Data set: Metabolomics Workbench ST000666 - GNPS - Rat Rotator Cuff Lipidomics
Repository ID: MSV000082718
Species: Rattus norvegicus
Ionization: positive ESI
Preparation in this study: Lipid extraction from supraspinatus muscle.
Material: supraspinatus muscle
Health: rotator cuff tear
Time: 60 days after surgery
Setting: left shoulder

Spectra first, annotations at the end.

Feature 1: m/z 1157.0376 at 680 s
195.035 (3)
573.486 (2)
575.502 (8)
577.516 (7)
579.532 (2)
599.502 (7)
601.516 (16)
603.531 (19)
605.547 (3)
855.742 (8) = C55H99O6+
857.751 (11)
859.772 (3) = C55H103O6+
865.760 (1)
883.773 (23) = C57H103O6+
1017.877 (1)
1027.941 (5) = C70H123O4+ (C3H15NO4 lost)
1053.804 (11)
1053.947 (22) = C68H125O7+ (C5H13NO lost)
1140.011 (4) = C73H135O8+ (NH3 lost)
1157.038 (100) = C73H138NO8+ (precursor)
Feature 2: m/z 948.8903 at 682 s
429.372 (6) = C29H49O2+
549.485 (4) = C35H65O4+
563.501 (5) = C36H67O4+
577.517 (55) = C37H69O4+
591.531 (3) = C38H71O4+
599.500 (4)
601.516 (19)
603.532 (51)
605.547 (17) = C39H73O4+
619.563 (3) = C40H75O4+
627.532 (3)
633.577 (5) = C41H77O4+
647.499 (7)
647.595 (21) = C42H79O4+
649.610 (66) = C42H81O4+
651.531 (20)
661.610 (5) = C43H81O4+
675.627 (63) = C44H83O4+
677.642 (4) = C44H85O4+
689.643 (5) = C45H85O4+
931.771 (23)
948.877 (100)
Feature 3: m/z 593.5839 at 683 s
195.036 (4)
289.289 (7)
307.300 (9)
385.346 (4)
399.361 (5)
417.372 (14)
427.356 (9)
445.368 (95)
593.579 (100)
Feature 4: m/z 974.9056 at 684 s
575.503 (10) = C37H67O4+
589.517 (2) = C38H69O4+
591.534 (1) = C38H71O4+
603.535 (14) = C39H71O4+
605.548 (3) = C39H73O4+
606.555 (4)
607.563 (1) = C39H75O4+
608.565 (2) = C38H74NO4+
625.516 (1)
629.553 (1)
673.613 (9) = C44H81O4+
675.629 (14) = C44H83O4+
677.645 (16) = C44H85O4+
687.626 (3) = C45H83O4+
701.644 (11) = C46H85O4+
703.659 (1) = C46H87O4+
907.771 (22)
957.887 (1) = C62H117O6+ (NH3 lost)
974.908 (100) = C62H120NO6+ (precursor)
Feature 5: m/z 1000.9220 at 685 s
575.501 (2) = C37H67O4+
589.518 (2) = C38H69O4+
601.519 (18) = C39H69O4+
603.532 (5) = C39H71O4+
617.550 (1) = C40H73O4+
629.549 (3) = C41H73O4+
673.610 (4) = C44H81O4+
675.626 (3) = C44H83O4+
677.643 (4) = C44H85O4+
685.609 (1) = C45H81O4+
687.629 (2) = C45H83O4+
699.627 (1) = C46H83O4+
701.644 (22) = C46H85O4+
703.659 (21) = C46H87O4+
713.643 (2) = C47H85O4+
974.825 (1)
974.910 (10) = C62H120NO6+ (C2H2 lost)
983.899 (4) = C64H119O6+ (NH3 lost)
1000.925 (100) = C64H122NO6+ (precursor)
Feature 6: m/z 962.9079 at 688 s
551.502 (4) = C35H67O4+
577.517 (37) = C37H69O4+
579.532 (5) = C37H71O4+
605.549 (11) = C39H73O4+
661.611 (17) = C43H81O4+
663.626 (39) = C43H83O4+
689.642 (47) = C45H85O4+
962.906 (100) = C61H120NO6+ (precursor)
Feature 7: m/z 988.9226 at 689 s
575.502 (5) = C37H67O4+
577.517 (22) = C37H69O4+
603.532 (38) = C39H71O4+
605.548 (19) = C39H73O4+
661.611 (3) = C43H81O4+
687.626 (28) = C45H83O4+
689.640 (73) = C45H85O4+
691.657 (12) = C45H87O4+
715.658 (27) = C47H87O4+
971.897 (5) = C63H119O6+ (NH3 lost)
988.921 (100) = C63H122NO6+ (precursor)
Feature 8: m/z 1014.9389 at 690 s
575.502 (4) = C37H67O4+
601.518 (5) = C39H69O4+
603.532 (40) = C39H71O4+
629.548 (4) = C41H73O4+
631.564 (5) = C41H75O4+
687.627 (8) = C45H83O4+
689.641 (3) = C45H85O4+
713.642 (20) = C47H85O4+
715.657 (49) = C47H87O4+
717.673 (24) = C47H89O4+
741.674 (4) = C49H89O4+
997.913 (8) = C65H121O6+ (NH3 lost)
1014.938 (100) = C65H124NO6+ (precursor)

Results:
1 (1157.0376): Composition C73H138NO8+; not identified further.
2 (948.8903): triacylglycerol; TG 57:1; C60H114O6; [M+NH4]+. Only the total of carbons and double bonds is known.
3 (593.5839): Unassigned.
4 (974.9056): triacylglycerol; TG 59:2; C62H116O6; [M+NH4]+.
5 (1000.9220): Composition C64H122NO6+; not identified further. Likely class: Glycerolipids.
6 (962.9079): triacylglycerol; TG 58:1; C61H116O6; [M+NH4]+.
7 (988.9226): triacylglycerol; TG 60:2; C63H118O6; [M+NH4]+.
8 (1014.9389): triacylglycerol; TG 62:3; C65H120O6; [M+NH4]+. Only the total of carbons and double bonds is known.
